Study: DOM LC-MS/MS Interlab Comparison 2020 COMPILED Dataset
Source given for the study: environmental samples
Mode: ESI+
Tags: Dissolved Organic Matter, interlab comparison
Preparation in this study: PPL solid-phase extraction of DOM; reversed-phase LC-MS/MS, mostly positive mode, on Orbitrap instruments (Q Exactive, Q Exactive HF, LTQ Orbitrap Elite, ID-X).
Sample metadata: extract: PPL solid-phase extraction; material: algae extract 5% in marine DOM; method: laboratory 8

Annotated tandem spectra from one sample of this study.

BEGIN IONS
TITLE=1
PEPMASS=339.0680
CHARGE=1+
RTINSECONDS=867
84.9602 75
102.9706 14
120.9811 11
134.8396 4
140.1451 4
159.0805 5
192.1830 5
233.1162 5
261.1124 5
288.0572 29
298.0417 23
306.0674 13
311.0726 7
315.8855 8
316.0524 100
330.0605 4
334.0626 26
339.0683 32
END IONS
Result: Unassigned.

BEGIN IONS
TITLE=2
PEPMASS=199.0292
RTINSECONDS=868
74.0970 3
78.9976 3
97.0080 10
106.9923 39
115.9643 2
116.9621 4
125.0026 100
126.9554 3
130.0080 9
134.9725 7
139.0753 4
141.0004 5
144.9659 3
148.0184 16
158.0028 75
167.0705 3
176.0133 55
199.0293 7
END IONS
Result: No confident match or formula.

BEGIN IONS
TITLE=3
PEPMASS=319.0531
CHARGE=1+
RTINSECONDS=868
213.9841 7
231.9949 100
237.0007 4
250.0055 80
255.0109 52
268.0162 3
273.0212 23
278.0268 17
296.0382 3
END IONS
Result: No annotation.

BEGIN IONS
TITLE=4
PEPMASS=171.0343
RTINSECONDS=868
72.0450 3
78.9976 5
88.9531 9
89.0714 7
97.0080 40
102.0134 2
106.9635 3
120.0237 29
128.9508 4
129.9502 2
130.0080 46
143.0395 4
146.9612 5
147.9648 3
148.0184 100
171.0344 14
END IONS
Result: Not annotated.

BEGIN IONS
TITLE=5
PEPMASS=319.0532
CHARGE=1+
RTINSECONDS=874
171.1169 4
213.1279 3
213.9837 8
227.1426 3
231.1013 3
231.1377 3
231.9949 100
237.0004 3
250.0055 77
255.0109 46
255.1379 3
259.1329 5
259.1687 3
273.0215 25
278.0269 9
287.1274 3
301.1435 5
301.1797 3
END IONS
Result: No annotation.

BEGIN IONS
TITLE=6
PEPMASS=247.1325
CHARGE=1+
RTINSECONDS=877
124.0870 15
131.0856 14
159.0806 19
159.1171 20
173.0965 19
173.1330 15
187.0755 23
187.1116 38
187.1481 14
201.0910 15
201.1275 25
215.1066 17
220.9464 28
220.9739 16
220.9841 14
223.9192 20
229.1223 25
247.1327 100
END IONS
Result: Ion formula C15H19O3+; adduct and structure open.
Peak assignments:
  247.1327: C15H19O3+ (precursor)
  229.1223: C15H17O2+ loss of H2O
  215.1066: C14H15O2+ loss of CH4O
  201.1275: C14H17O+ loss of CH2O2
  201.0910: C13H13O2+ loss of C2H6O
  187.1116: C13H15O+ loss of C2H4O2
  187.0755: C12H11O2+ loss of C3H8O
  173.1330: C13H17+ loss of C2H2O3
  173.0965: C12H13O+ loss of C3H6O2
  159.1171: C12H15+ loss of C3H4O3
  159.0806: C11H11O+ loss of C4H8O2
  131.0856: C10H11+

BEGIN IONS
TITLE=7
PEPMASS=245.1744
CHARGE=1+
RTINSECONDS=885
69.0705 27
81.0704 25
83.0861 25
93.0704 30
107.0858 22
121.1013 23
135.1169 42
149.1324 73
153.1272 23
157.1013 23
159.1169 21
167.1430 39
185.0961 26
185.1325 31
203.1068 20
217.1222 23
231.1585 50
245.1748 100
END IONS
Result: C13H25O4+; most likely C13H24O4 as [M+H]+. No structure assigned.
Possible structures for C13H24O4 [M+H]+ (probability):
  20% Brassylic acid, O=C(O)CCCCCCCCCCCC(=O)O
  16% 12-methoxy-12-oxododecanoic acid, COC(=O)CCCCCCCCCCC(=O)O
  64% not listed
Peak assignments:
  245.1748: C13H25O4+ (precursor)
  167.1430: C11H19O+ loss of C2H6O3
  159.1169: C12H15+ loss of CH10O4
  157.1013: C12H13+ loss of CH12O4
  153.1272: C10H17O+ loss of C3H8O3
  149.1324: C11H17+ loss of C2H8O4
  135.1169: C10H15+
  121.1013: C9H13+
  107.0858: C8H11+
  93.0704: C7H9+
  83.0861: C6H11+
  81.0704: C6H9+
  69.0705: C5H9+

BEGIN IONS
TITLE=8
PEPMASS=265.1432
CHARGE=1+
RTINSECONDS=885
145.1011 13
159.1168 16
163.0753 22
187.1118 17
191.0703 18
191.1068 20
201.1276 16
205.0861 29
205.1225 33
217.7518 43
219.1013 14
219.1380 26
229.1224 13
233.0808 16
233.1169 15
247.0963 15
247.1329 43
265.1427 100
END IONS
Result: Ion formula C15H21O4+; adduct and structure open.
Peak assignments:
  265.1427: C15H21O4+ (precursor)
  247.1329: C15H19O3+ loss of H2O
  233.1169: C14H17O3+ loss of CH4O
  229.1224: C15H17O2+ loss of 2 H2O
  219.1380: C14H19O2+ loss of CH2O2
  219.1013: C13H15O3+ loss of C2H6O
  205.1225: C13H17O2+ loss of C2H4O2
  205.0861: C12H13O3+ loss of C3H8O
  201.1276: C14H17O+ loss of CH2O2 + H2O
  191.1068: C12H15O2+ loss of C3H6O2
  191.0703: C11H11O3+ loss of C4H10O
  187.1118: C13H15O+ loss of C2H6O3
  163.0753: C10H11O2+
  159.1168: C12H15+
  145.1011: C11H13+

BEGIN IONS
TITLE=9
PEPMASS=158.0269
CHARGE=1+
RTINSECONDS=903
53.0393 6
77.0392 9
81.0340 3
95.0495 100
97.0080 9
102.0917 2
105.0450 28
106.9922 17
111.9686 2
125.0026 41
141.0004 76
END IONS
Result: Ion formula C6H8NO2S+; adduct and structure open.
Peak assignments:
  141.0004: C6H5O2S+ loss of NH3
  95.0495: C6H7O+ loss of HNOS
  77.0392: C6H5+ loss of H3NO2S
  53.0393: C4H5+

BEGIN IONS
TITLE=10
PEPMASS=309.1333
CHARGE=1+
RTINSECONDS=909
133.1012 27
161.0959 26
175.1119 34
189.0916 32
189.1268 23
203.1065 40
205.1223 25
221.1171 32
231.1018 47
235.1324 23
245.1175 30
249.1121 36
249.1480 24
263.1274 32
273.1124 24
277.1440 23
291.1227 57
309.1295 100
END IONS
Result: No annotation.

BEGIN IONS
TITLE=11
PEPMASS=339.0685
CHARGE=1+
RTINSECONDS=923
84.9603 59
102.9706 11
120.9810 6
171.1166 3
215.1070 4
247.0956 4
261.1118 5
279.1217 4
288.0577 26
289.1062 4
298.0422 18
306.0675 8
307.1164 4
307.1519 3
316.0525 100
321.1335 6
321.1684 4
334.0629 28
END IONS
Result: No confident match or formula.

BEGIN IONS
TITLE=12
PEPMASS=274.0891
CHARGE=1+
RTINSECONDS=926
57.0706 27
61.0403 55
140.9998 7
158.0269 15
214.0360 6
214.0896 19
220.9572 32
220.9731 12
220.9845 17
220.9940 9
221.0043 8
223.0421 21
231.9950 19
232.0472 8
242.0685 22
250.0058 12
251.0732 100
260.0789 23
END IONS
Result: Not annotated.

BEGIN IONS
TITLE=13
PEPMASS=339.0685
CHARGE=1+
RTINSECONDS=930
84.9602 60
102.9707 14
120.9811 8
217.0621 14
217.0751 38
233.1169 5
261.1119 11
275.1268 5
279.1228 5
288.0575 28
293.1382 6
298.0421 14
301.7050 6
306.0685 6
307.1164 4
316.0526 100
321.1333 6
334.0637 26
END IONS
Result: Unassigned.

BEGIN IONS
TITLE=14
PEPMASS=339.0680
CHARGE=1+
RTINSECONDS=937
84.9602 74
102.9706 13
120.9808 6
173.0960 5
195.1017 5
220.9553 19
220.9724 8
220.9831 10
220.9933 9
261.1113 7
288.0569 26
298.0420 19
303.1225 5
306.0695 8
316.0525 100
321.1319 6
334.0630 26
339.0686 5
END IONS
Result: No confident match or formula.

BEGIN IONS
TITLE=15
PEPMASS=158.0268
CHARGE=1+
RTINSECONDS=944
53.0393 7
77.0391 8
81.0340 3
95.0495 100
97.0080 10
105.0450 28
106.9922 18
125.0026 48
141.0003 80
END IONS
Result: Ion formula C6H8NO2S+; adduct and structure open. Class: Benzene and substituted derivatives.
Peak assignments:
  141.0003: C6H5O2S+ loss of NH3
  95.0495: C6H7O+ loss of HNOS
  77.0391: C6H5+ loss of H3NO2S
  53.0393: C4H5+
